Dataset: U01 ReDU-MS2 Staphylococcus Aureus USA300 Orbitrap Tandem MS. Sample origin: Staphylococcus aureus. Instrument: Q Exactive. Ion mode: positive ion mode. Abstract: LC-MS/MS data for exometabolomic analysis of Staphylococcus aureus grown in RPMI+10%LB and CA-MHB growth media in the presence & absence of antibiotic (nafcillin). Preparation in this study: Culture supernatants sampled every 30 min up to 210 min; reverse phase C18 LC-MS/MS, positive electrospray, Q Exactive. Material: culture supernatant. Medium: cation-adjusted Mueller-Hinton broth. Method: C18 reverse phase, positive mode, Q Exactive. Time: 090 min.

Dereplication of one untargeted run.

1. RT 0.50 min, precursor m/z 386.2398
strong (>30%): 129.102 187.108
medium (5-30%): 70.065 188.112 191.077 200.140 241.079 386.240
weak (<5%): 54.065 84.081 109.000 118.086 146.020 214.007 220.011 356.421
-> C17H32N5O5+; most likely C17H31N5O5 as [M+H]+. No structure assigned. Class: Polypeptides.
Possible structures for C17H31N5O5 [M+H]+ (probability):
- CC(NC(=O)C1CCCN1C(=O)C(C)NC(=O)C(N)CCCCN)C(=O)O (in silico): 14%
- CC(N)C(=O)NC(CCCCN)C(=O)N1CCCC1C(=O)NC(C)C(=O)O (in silico): 3%
- something else: 83%
Fragment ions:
- 70.065: C4H8N+
- 129.102: C6H13N2O+
- 187.108: C8H15N2O3+
- 191.077: C5H11N4O4+
- 200.140: C9H18N3O2+
- 386.240: C17H32N5O5+ precursor

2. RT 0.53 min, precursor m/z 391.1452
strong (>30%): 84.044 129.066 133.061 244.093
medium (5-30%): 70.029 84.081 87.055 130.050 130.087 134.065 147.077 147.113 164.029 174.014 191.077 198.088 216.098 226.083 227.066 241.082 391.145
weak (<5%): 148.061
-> C14H23N4O9+; most likely C14H22N4O9 as [M+H]+. No structure assigned.
Possible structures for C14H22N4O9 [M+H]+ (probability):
- Asp-Gln-Glu, NC(=O)CCC(NC(=O)C(N)CC(=O)O)C(=O)NC(CCC(=O)O)C(=O)O: 44%
- something else: 56%
Fragment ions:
- 70.029: C3H4NO+
- 84.044: C4H6NO+
- 84.081: C5H10N+
- 87.055: C3H7N2O+
- 129.066: C5H9N2O2+
- 130.050: C5H8NO3+
- 130.087: C6H12NO2+
- 133.061: C4H9N2O3+
- 147.077: C5H11N2O3+
- 147.113: C6H15N2O2+
- 148.061: C5H10NO4+
- 191.077: C5H11N4O4+
- 198.088: C8H12N3O3+
- 216.098: C8H14N3O4+
- 226.083: C9H12N3O4+
- 227.066: C9H11N2O5+
- 241.082: C10H13N2O5+
- 244.093: C9H14N3O5+
- 391.145: C14H23N4O9+ precursor

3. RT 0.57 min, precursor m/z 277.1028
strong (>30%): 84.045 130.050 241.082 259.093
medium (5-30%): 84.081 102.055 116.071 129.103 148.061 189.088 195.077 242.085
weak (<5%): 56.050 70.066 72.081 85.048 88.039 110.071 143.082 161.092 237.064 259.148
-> C10H17N2O7+; most likely C10H16N2O7 as [M+H]+. No structure assigned. Class: Carboxylic acids and derivatives.
Possible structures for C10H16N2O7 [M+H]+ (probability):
- Glu-glu, NC(CCC(=O)O)C(=O)NC(CCC(=O)O)C(=O)O: 19%
- .gamma.-Glutamyl-L-glutamic Acid, NC(CCC(=O)NC(CCC(=O)O)C(=O)O)C(=O)O: 4%
- something else: 77%
Fragment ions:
- 84.045: C4H6NO+
- 84.081: C5H10N+
- 102.055: C4H8NO2+
- 116.071: C5H10NO2+
- 129.103: C6H13N2O+
- 130.050: C5H8NO3+
- 148.061: C5H10NO4+
- 189.088: C7H13N2O4+ loss of C3H4O3
- 195.077: C9H11N2O3+ loss of CH6O4
- 241.082: C10H13N2O5+ loss of 2 H2O
- 259.093: C10H15N2O6+ loss of H2O

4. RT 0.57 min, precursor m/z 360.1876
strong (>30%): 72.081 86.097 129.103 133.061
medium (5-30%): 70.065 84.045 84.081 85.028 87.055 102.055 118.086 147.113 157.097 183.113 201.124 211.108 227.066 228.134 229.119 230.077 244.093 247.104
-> Ion formula C14H26N5O6+; adduct and structure open. Another ion of the same compound would help confirm this.
Fragment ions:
- 70.065: C4H8N+
- 72.081: C4H10N+
- 84.045: C4H6NO+
- 84.081: C5H10N+
- 85.028: C4H5O2+
- 86.097: C5H12N+
- 87.055: C3H7N2O+
- 102.055: C4H8NO2+
- 118.086: C5H12NO2+
- 129.103: C6H13N2O+
- 133.061: C4H9N2O3+
- 147.113: C6H15N2O2+
- 157.097: C7H13N2O2+
- 183.113: C9H15N2O2+
- 201.124: C9H17N2O3+
- 211.108: C10H15N2O3+
- 227.066: C9H11N2O5+
- 228.134: C10H18N3O3+
- 229.119: C10H17N2O4+
- 230.077: C8H12N3O5+
- 244.093: C9H14N3O5+
- 247.104: C8H15N4O5+

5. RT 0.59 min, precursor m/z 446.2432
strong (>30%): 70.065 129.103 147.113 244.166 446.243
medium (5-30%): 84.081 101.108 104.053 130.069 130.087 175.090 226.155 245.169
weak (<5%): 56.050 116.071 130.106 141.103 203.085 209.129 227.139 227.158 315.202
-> C19H36N5O5S+; most likely C19H35N5O5S as [M+H]+. No structure assigned. Class: Polypeptides.
Possible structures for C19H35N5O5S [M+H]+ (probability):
- CSCCC(N)C(=O)NC(C)C(=O)N1CCCC1C(=O)NC(CCCCN)C(=O)O (in silico): 23%
- something else: 77%
Fragment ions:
- 70.065: C4H8N+
- 84.081: C5H10N+
- 101.108: C5H13N2+
- 104.053: C4H10NS+
- 129.103: C6H13N2O+
- 130.069: C6H12NS+
- 130.087: C6H12NO2+
- 147.113: C6H15N2O2+
- 175.090: C7H15N2OS+
- 209.129: C11H17N2O2+
- 226.155: C11H20N3O2+
- 244.166: C11H22N3O3+
- 315.202: C14H27N4O4+
- 446.243: C19H36N5O5S+ precursor

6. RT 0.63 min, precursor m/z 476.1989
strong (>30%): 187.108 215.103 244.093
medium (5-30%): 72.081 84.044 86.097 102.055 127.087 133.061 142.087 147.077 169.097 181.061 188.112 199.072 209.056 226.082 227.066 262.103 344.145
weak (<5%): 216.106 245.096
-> C18H30N5O10+; most likely C18H29N5O10 as [M+H]+. No structure assigned. Class: Polypeptides.
Possible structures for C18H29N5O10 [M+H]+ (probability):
- CC(C)C(NC(=O)C(N)CC(=O)O)C(=O)NC(CCC(=O)O)C(=O)NC(CC(N)=O)C(=O)O (in silico): 20%
- something else: 80%
Fragment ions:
- 72.081: C4H10N+
- 84.044: C4H6NO+
- 86.097: C5H12N+
- 102.055: C4H8NO2+
- 127.087: C6H11N2O+
- 133.061: C4H9N2O3+
- 142.087: C7H12NO2+
- 147.077: C5H11N2O3+
- 169.097: C8H13N2O2+
- 181.061: C8H9N2O3+
- 187.108: C8H15N2O3+
- 199.072: C8H11N2O4+
- 209.056: C9H9N2O4+
- 215.103: C9H15N2O4+
- 226.082: C9H12N3O4+
- 227.066: C9H11N2O5+
- 244.093: C9H14N3O5+
- 262.103: C9H16N3O6+
- 344.145: C14H22N3O7+

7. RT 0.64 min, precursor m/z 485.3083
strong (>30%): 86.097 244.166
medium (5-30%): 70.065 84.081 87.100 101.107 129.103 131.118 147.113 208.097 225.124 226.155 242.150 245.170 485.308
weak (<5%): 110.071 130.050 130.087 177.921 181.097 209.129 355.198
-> Ion formula C22H41N6O6+; adduct and structure open. Class: Polypeptides.
Fragment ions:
- 70.065: C4H8N+
- 84.081: C5H10N+
- 86.097: C5H12N+
- 101.107: C5H13N2+
- 129.103: C6H13N2O+
- 130.087: C6H12NO2+
- 131.118: C6H15N2O+
- 147.113: C6H15N2O2+
- 208.097: C11H14NO3+
- 225.124: C11H17N2O3+
- 226.155: C11H20N3O2+
- 242.150: C11H20N3O3+
- 244.166: C11H22N3O3+
- 485.308: C22H41N6O6+ precursor

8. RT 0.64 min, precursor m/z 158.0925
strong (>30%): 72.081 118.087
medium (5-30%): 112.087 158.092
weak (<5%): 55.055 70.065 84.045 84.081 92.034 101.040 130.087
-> Ion formula C6H12N3O2+; adduct and structure open.
Fragment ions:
- 72.081: C4H10N+ loss of C2H2N2O2
- 112.087: C5H10N3+ loss of CH2O2
- 118.087: C5H12NO2+ loss of CN2
- 158.092: C6H12N3O2+ precursor

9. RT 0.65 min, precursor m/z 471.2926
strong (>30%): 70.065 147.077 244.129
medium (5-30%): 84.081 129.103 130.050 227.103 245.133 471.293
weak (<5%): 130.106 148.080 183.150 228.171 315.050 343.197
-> Ion formula C21H39N6O6+; adduct and structure open.
Fragment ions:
- 70.065: C4H8N+
- 84.081: C5H10N+
- 129.103: C6H13N2O+
- 130.050: C5H8NO3+
- 147.077: C5H11N2O3+
- 227.103: C10H15N2O4+
- 244.129: C10H18N3O4+
- 471.293: C21H39N6O6+ precursor

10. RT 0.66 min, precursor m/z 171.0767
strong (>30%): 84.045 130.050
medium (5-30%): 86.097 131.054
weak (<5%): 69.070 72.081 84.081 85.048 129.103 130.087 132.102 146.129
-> Ion formula C7H11N2O3+; adduct and structure open. Class: Carboxylic acids and derivatives. Possibly formed in the source.
Fragment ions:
- 84.045: C4H6NO+ loss of C3H5NO2
- 130.050: C5H8NO3+ loss of C2H3N

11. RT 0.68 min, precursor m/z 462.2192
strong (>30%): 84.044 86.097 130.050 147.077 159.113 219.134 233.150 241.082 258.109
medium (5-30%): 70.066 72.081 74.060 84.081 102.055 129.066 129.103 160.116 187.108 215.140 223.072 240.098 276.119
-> C18H32N5O9+; most likely C18H31N5O9 as [M+H]+. No structure assigned.
Possible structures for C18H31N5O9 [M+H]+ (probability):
- CC(C)C(NC(=O)C(N)CO)C(=O)NC(CCC(=O)O)C(=O)NC(CCC(N)=O)C(=O)O (in silico): 12%
- something else: 88%
Fragment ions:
- 70.066: C4H8N+
- 72.081: C4H10N+
- 74.060: C3H8NO+
- 84.044: C4H6NO+
- 84.081: C5H10N+
- 86.097: C5H12N+
- 102.055: C4H8NO2+
- 129.066: C5H9N2O2+
- 129.103: C6H13N2O+
- 130.050: C5H8NO3+
- 147.077: C5H11N2O3+
- 159.113: C7H15N2O2+
- 187.108: C8H15N2O3+
- 215.140: C10H19N2O3+
- 219.134: C9H19N2O4+
- 223.072: C10H11N2O4+
- 233.150: C10H21N2O4+
- 240.098: C10H14N3O4+
- 241.082: C10H13N2O5+
- 258.109: C10H16N3O5+
- 276.119: C10H18N3O6+

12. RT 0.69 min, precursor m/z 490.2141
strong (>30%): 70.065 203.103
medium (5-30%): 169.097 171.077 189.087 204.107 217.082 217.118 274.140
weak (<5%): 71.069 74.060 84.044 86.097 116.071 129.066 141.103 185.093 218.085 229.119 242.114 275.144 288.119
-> C19H32N5O10+; most likely C19H31N5O10 as [M+H]+. No structure assigned. Class: Polypeptides.
Fragment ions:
- 70.065: C4H8N+
- 74.060: C3H8NO+
- 141.103: C7H13N2O+
- 169.097: C8H13N2O2+
- 171.077: C7H11N2O3+
- 189.087: C7H13N2O4+
- 203.103: C8H15N2O4+
- 217.082: C8H13N2O5+
- 217.118: C9H17N2O4+
- 274.140: C11H20N3O5+

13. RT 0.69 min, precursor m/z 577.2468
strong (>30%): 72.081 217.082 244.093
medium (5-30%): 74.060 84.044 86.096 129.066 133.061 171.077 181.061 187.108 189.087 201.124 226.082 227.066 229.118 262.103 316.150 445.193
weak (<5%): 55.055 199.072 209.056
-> C22H37N6O12+; most likely C22H36N6O12 as [M+H]+. No structure assigned. Class: Carboxylic acids and derivatives.
Possible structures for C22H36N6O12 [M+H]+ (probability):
- CC(C)C(NC(=O)C(CC(=O)O)NC(=O)C(N)C(C)O)C(=O)NC(CCC(=O)O)C(=O)NC(CC(N)=O)C(=O)O (in silico): 10%
- something else: 90%
Fragment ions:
- 55.055: C4H7+
- 72.081: C4H10N+
- 74.060: C3H8NO+
- 84.044: C4H6NO+
- 86.096: C5H12N+
- 129.066: C5H9N2O2+
- 133.061: C4H9N2O3+
- 171.077: C7H11N2O3+
- 181.061: C8H9N2O3+
- 187.108: C8H15N2O3+
- 189.087: C7H13N2O4+
- 199.072: C8H11N2O4+
- 201.124: C9H17N2O3+
- 209.056: C9H9N2O4+
- 217.082: C8H13N2O5+
- 226.082: C9H12N3O4+
- 227.066: C9H11N2O5+
- 229.118: C10H17N2O4+
- 244.093: C9H14N3O5+
- 262.103: C9H16N3O6+
- 316.150: C13H22N3O6+
- 445.193: C18H29N4O9+

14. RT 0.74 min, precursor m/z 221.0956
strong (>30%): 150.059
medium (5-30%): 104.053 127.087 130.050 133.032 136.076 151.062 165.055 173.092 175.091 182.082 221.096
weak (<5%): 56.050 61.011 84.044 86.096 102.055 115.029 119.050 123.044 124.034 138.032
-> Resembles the [M+H]+ spectrum of Glycyl-dl-methionine (CSCCC(NC(=O)CN)C(=O)O, m/z 207.0798); the precursor differs by +CH2. Formula C8H16N2O3S, [M+H]+. Likely change: one more CH2 (methylated form or homolog). Treat the relationship as a lead only.
Fragment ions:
- 56.050: C3H6N+
- 61.011: C2H5S+
- 84.044: C4H6NO+
- 86.096: C5H12N+
- 102.055: C4H8NO2+
- 104.053: C4H10NS+
- 127.087: C6H11N2O+ loss of C2H6O2S
- 130.050: C5H8NO3+ loss of C3H9NS
- 133.032: C5H9O2S+ loss of C3H8N2O
- 136.076: C8H10NO+ loss of H7NO2S
- 150.059: C5H12NO2S+ loss of C3H5NO
- 173.092: C7H13N2O3+ loss of CH4S
- 175.091: C7H15N2OS+ loss of CH2O2
- 221.096: C8H17N2O3S+ precursor

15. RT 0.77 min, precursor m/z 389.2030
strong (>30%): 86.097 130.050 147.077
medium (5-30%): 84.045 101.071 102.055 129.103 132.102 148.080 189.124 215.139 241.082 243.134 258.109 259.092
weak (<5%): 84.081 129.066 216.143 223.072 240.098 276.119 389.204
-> C16H29N4O7+; most likely C16H28N4O7 as [M+H]+. No structure assigned.
Possible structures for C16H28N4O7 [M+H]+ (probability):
- Leu-Glu-Gln, CC(C)CC(N)C(=O)NC(CCC(=O)O)C(=O)NC(CCC(N)=O)C(=O)O: 9%
- Ile-Glu-Gln, CCC(C)C(N)C(=O)NC(CCC(=O)O)C(=O)NC(CCC(N)=O)C(=O)O: 6%
- something else: 85%
Fragment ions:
- 84.045: C4H6NO+
- 84.081: C5H10N+
- 86.097: C5H12N+
- 101.071: C4H9N2O+
- 102.055: C4H8NO2+
- 129.103: C6H13N2O+
- 130.050: C5H8NO3+
- 132.102: C6H14NO2+
- 147.077: C5H11N2O3+
- 189.124: C8H17N2O3+
- 215.139: C10H19N2O3+
- 240.098: C10H14N3O4+
- 241.082: C10H13N2O5+
- 243.134: C11H19N2O4+
- 258.109: C10H16N3O5+
- 259.092: C10H15N2O6+
- 389.204: C16H29N4O7+ precursor

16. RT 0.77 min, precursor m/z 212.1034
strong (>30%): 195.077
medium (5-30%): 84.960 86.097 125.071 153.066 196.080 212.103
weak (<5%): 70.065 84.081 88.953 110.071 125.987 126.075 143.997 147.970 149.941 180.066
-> C9H14N3O3+; most likely C9H13N3O3 as [M+H]+. No structure assigned. Class: Carboxylic acids and derivatives.
Possible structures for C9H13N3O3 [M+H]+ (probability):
- NC(=O)CC1NC(=O)C2CCCN2C1=O (in silico): 21%
- something else: 79%
Fragment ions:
- 86.097: C5H12N+
- 110.071: C5H8N3+
- 125.071: C6H9N2O+ loss of C3H5NO2
- 153.066: C7H9N2O2+ loss of C2H5NO
- 195.077: C9H11N2O3+ loss of NH3
- 212.103: C9H14N3O3+ precursor

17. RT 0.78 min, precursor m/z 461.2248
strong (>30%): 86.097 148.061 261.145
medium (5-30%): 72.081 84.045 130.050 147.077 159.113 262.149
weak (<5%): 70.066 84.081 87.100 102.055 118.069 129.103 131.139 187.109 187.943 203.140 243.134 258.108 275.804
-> C19H33N4O9+; most likely C19H32N4O9 as [M+H]+. No structure assigned.
Fragment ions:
- 72.081: C4H10N+
- 84.045: C4H6NO+
- 86.097: C5H12N+
- 130.050: C5H8NO3+
- 147.077: C5H11N2O3+
- 148.061: C5H10NO4+
- 159.113: C7H15N2O2+
- 187.109: C8H15N2O3+
- 261.145: C11H21N2O5+

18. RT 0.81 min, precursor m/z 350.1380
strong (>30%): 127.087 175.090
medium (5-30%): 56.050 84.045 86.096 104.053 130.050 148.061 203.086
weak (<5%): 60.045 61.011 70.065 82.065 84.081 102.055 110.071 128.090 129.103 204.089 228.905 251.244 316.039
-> C13H24N3O6S+; most likely C13H23N3O6S as [M+H]+. No structure assigned. Class: Polypeptides.
Possible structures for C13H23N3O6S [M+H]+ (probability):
- Ala-Met-Glu, CSCCC(NC(=O)C(C)N)C(=O)NC(CCC(=O)O)C(=O)O: 44%
- something else: 56%
Fragment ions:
- 56.050: C3H6N+
- 70.065: C4H8N+
- 82.065: C5H8N+
- 84.045: C4H6NO+
- 86.096: C5H12N+
- 104.053: C4H10NS+
- 127.087: C6H11N2O+
- 130.050: C5H8NO3+
- 148.061: C5H10NO4+
- 175.090: C7H15N2OS+
- 203.086: C8H15N2O2S+

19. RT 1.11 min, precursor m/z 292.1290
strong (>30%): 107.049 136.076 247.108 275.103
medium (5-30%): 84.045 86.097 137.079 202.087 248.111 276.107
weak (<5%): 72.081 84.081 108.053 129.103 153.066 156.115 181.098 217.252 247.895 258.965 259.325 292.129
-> Ion formula C14H18N3O4+; adduct and structure open. Class: Carboxylic acids and derivatives.
Possible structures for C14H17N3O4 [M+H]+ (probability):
- NC(=O)CCC1NC(=O)C(Cc2ccc(O)cc2)NC1=O (in silico): 12%
- something else: 88%
Fragment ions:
- 84.045: C4H6NO+
- 86.097: C5H12N+
- 107.049: C7H7O+
- 136.076: C8H10NO+
- 153.066: C7H9N2O2+
- 202.087: C12H12NO2+ loss of C2H6N2O2
- 247.108: C13H15N2O3+ loss of CH3NO
- 275.103: C14H15N2O4+ loss of NH3
- 292.129: C14H18N3O4+ precursor

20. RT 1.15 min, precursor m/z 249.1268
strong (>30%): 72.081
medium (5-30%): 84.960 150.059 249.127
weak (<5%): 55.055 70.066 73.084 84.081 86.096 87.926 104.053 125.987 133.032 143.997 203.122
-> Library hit: C(=O)(O)C(CCSC)NC(=O)C(N)C(C)C; C10H20N2O3S; [M+H]+.
Fragment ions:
- 55.055: C4H7+
- 70.066: C4H8N+
- 72.081: C4H10N+ valine immonium
- 84.081: C5H10N+
- 86.096: C5H12N+
- 104.053: C4H10NS+
- 133.032: C5H9O2S+ (*C(CCSC)C(=O)O)
- 150.059: C5H12NO2S+ (*NC(CCSC)C(=O)O)
- 203.122: C9H19N2OS+ loss of CH2O2
- 249.127: C10H21N2O3S+ precursor

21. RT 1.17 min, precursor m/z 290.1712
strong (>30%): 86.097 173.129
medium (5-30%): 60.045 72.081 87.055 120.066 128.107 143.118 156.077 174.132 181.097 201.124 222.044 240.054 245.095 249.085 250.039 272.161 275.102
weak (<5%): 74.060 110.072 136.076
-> C12H24N3O5+; most likely C12H23N3O5 as [M+H]+. No structure assigned. Class: Carboxylic acids and derivatives.
Possible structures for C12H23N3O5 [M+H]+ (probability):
- Leu-Ser-Ala, CC(C)CC(N)C(=O)NC(CO)C(=O)NC(C)C(=O)O: 8%
- Ser-Leu-Ala, CC(C)CC(NC(=O)C(N)CO)C(=O)NC(C)C(=O)O: 7%
- Gly-Leu-Thr, CC(C)CC(NC(=O)CN)C(=O)NC(C(=O)O)C(C)O: 6%
- something else: 79%
Fragment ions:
- 60.045: C2H6NO+
- 72.081: C4H10N+
- 74.060: C3H8NO+
- 86.097: C5H12N+
- 87.055: C3H7N2O+
- 110.072: C5H8N3+
- 120.066: C4H10NO3+
- 128.107: C7H14NO+
- 136.076: C8H10NO+
- 143.118: C7H15N2O+
- 156.077: C6H10N3O2+
- 173.129: C8H17N2O2+
- 181.097: C9H13N2O2+
- 201.124: C9H17N2O3+ loss of C3H7NO2
- 272.161: C12H22N3O4+ loss of H2O

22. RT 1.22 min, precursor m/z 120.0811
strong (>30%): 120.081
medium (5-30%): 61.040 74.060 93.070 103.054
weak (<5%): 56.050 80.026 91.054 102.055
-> Ion formula C8H10N+; adduct and structure open. Possibly formed in the source.
Fragment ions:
- 56.050: C3H6N+ loss of C5H4
- 91.054: C7H7+ loss of CH3N
- 93.070: C7H9+ loss of HCN
- 103.054: C8H7+ loss of NH3
- 120.081: C8H10N+ precursor

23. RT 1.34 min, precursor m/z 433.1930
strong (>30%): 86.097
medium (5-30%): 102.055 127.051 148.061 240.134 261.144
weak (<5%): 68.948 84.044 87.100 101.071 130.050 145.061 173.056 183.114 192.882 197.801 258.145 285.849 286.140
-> C17H29N4O9+; most likely C17H28N4O9 as [M+H]+. No structure assigned. Class: Polypeptides.
Possible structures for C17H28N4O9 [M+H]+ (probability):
- CC(C)CC(NC(=O)C(CC(=O)O)NC(=O)CN)C(=O)NC(CCC(=O)O)C(=O)O (in silico): 19%
- something else: 81%
Fragment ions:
- 86.097: C5H12N+
- 102.055: C4H8NO2+
- 127.051: C5H7N2O2+
- 148.061: C5H10NO4+
- 240.134: C11H18N3O3+
- 261.144: C11H21N2O5+

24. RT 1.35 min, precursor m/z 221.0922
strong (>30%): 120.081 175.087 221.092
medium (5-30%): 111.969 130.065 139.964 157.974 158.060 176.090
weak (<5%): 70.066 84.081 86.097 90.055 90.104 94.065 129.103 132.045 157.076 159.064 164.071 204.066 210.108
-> C11H13N2O3+; most likely C11H12N2O3 as [M+H]+. No structure assigned.
Possible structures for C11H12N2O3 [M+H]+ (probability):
- Oxindolylalanine, NC(CC1C(=O)Nc2ccccc21)C(=O)O: 47%
- something else: 53%
Fragment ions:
- 120.081: C8H10N+
- 130.065: C9H8N+ loss of C2H5NO3
- 157.076: C10H9N2+ loss of CH2O2 + H2O
- 158.060: C10H8NO+ loss of CH5NO2
- 175.087: C10H11N2O+ loss of CH2O2
- 221.092: C11H13N2O3+ precursor

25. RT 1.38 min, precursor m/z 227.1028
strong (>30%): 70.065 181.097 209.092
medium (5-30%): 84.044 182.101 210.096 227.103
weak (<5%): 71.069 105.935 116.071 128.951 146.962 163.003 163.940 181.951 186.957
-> Ion formula C10H15N2O4+; adduct and structure open. Class: Carboxylic acids and derivatives. Possibly formed in the source.
Fragment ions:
- 70.065: C4H8N+
- 84.044: C4H6NO+
- 181.097: C9H13N2O2+ loss of CH2O2
- 209.092: C10H13N2O3+ loss of H2O
- 227.103: C10H15N2O4+ precursor
